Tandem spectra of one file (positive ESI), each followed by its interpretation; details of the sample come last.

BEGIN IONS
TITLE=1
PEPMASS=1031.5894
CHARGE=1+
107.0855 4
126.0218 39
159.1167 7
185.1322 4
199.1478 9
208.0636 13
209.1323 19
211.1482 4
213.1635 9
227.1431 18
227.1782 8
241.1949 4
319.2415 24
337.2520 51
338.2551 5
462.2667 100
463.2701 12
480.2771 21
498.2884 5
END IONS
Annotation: The ion is C52H91N2O14S2+. Likely class: Steroids and steroid derivatives. (p = 1.00). tR 4.1 min.
Possible structures for C26H45NO7S [2M+H]+ (probability): Taurocholic acid, CC(CCC(=O)NCCS(=O)(=O)O)C1CCC2C3C(O)CC4CC(O)CCC4(C)C3CC(O)C12C, p=0.30 | something else, p=0.70
Peak formulas, by exact mass: 107.0855 C8H11+ | 126.0218 C2H8NO3S+ | 159.1167 C12H15+ | 185.1322 C14H17+ | 199.1478 C15H19+ | 208.0636 C7H14NO4S+ | 211.1482 C16H19+ | 213.1635 C16H21+ | 227.1431 C16H19O+ | 227.1782 C17H23+ | 241.1949 C18H25+ | 462.2667 C26H40NO4S+ | 480.2771 C26H42NO5S+

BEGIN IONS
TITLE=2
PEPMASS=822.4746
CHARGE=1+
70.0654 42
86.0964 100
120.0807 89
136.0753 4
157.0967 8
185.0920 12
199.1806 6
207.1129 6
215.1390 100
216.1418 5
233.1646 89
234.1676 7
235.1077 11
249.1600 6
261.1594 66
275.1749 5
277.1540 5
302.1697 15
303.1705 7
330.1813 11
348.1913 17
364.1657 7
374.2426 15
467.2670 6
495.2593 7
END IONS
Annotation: C43H64N7O9+; most likely C43H63N7O9 as [M+H]+. No structure assigned. (p = 0.92). tR 4.1 min.
Peak formulas, by exact mass: 70.0654 C4H8N+ | 86.0964 C5H12N+ | 120.0807 C8H10N+ | 136.0753 C8H10NO+ | 157.0967 C7H13N2O2+ | 185.0920 C8H13N2O3+ | 199.1806 C11H23N2O+ | 207.1129 C11H15N2O2+ | 215.1390 C10H19N2O3+ | 233.1646 C14H21N2O+ | 235.1077 C12H15N2O3+ | 249.1600 C14H21N2O2+ | 261.1594 C15H21N2O2+ | 275.1749 C16H23N2O2+ | 277.1540 C15H21N2O3+ | 330.1813 C18H24N3O3+ | 348.1913 C18H26N3O4+ | 364.1657 C21H22N3O3+ | 374.2426 C21H32N3O3+

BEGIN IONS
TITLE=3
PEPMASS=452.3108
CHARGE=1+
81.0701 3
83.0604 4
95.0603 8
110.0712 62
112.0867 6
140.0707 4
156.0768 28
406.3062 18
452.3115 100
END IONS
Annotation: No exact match. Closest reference: FA 18:2 amide of histidine ([M+H]+ 418.3064), shifted by +34.0055 (+H2O2). That gives C24H41N3O5 ([M+H]+). Probably two hydroxyls across a double bond; the site is not known. The link is tentative. tR 4.1 min.
Peak formulas, by exact mass: 81.0701 C6H9+ | 83.0604 C4H7N2+ | 95.0603 C5H7N2+ | 110.0712 C5H8N3+ | 112.0867 C5H10N3+ | 156.0768 C6H10N3O2+ | 406.3062 C23H40N3O3+ (CH2O2 lost) | 452.3115 precursor

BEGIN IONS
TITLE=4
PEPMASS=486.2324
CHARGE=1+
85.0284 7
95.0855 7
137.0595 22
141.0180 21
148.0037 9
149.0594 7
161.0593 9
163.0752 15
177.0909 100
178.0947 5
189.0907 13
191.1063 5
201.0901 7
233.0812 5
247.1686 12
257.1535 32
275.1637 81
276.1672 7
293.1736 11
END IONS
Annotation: C23H36NO10+; most likely C23H32O10 as [M+NH4]+. No structure assigned. (p = 0.97). tR 4.1 min.
Peak formulas, by exact mass: 85.0284 C4H5O2+ | 95.0855 C7H11+ | 137.0595 C8H9O2+ | 141.0180 C6H5O4+ | 149.0594 C9H9O2+ | 161.0593 C10H9O2+ | 163.0752 C10H11O2+ | 177.0909 C11H13O2+ | 189.0907 C12H13O2+ | 191.1063 C12H15O2+ | 201.0901 C13H13O2+ | 233.0812 C13H13O4+ | 247.1686 C16H23O2+ | 257.1535 C17H21O2+ | 275.1637 C17H23O3+ | 293.1736 C17H25O4+

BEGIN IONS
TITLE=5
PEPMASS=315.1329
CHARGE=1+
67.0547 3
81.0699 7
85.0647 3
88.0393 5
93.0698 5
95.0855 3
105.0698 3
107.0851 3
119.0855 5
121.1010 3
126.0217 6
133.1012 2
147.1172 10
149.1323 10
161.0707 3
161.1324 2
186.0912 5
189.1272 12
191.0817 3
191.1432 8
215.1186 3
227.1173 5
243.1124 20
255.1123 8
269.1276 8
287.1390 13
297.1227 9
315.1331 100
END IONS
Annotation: Tentative composition C17H19N2O4+. (p = 0.80). tR 4.1 min.
Peak formulas, by exact mass: 67.0547 C5H7+ | 81.0699 C6H9+ | 85.0647 C5H9O+ | 88.0393 C3H6NO2+ | 93.0698 C7H9+ | 95.0855 C7H11+ | 105.0698 C8H9+ | 107.0851 C8H11+ | 119.0855 C9H11+ | 121.1010 C9H13+ | 133.1012 C10H13+ | 147.1172 C11H15+ | 161.0707 C9H9N2O+ | 186.0912 C12H12NO+ | 189.1272 C13H17O+ | 191.0817 C10H11N2O2+ | 215.1186 C13H15N2O+ | 227.1173 C14H15N2O+ (C3H4O3 lost) | 243.1124 C14H15N2O2+ (C3H4O2 lost) | 255.1123 C15H15N2O2+ (C2H4O2 lost) | 269.1276 C16H17N2O2+ (CH2O2 lost) | 287.1390 C16H19N2O3+ (CO lost) | 297.1227 C17H17N2O3+ (H2O lost) | 315.1331 precursor

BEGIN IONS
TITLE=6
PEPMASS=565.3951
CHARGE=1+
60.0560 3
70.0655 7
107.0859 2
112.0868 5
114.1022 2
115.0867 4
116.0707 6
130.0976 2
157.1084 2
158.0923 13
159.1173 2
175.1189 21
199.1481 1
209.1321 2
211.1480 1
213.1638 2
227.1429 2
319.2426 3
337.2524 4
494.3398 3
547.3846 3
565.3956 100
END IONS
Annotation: C30H52N4O6, seen as [M+H]+. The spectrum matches Arg-CA, CC(CCC(=O)NC(CCCN=C(N)N)C(=O)O)C1CCC2C3C(O)CC4CC(O)CCC4(C)C3CC(O)C12C (MSI level 2). tR 4.1 min.
Peak formulas, by exact mass: 70.0655 C4H8N+ | 107.0859 C8H11+ | 112.0868 C5H10N3+ | 114.1022 C5H12N3+ | 115.0867 C5H11N2O+ | 116.0707 C5H10NO2+ | 130.0976 C5H12N3O+ | 158.0923 C6H12N3O2+ | 159.1173 C12H15+ | 175.1189 C6H15N4O2+ | 199.1481 C15H19+ | 209.1321 C16H17+ | 211.1480 C16H19+ | 213.1638 C16H21+ | 227.1429 C16H19O+ | 547.3846 C30H51N4O5+ (H2O lost) | 565.3956 precursor

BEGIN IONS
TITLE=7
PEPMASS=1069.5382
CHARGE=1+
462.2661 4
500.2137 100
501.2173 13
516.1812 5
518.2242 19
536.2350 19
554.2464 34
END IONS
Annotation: No annotation. tR 4.1 min.

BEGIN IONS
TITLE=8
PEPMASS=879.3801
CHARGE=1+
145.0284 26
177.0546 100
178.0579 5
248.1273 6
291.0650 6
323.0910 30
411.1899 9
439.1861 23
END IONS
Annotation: No annotation. tR 4.1 min.

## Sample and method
Source: Mus musculus
Acquired on: Q Exactive
Study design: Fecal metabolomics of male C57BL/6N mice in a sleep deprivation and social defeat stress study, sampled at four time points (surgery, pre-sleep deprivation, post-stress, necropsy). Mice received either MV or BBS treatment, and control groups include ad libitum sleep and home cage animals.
Latitude and longitude as deposited: 42.06 N, 87.67 W
Extract: methanol-water (1:1)
Treatment: MV
Time: necropsy
Strain: C57BL/6N
Method: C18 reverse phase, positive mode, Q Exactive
Material: stool
Sleep: sleep deprivation
Title: ONR Primary - Stool
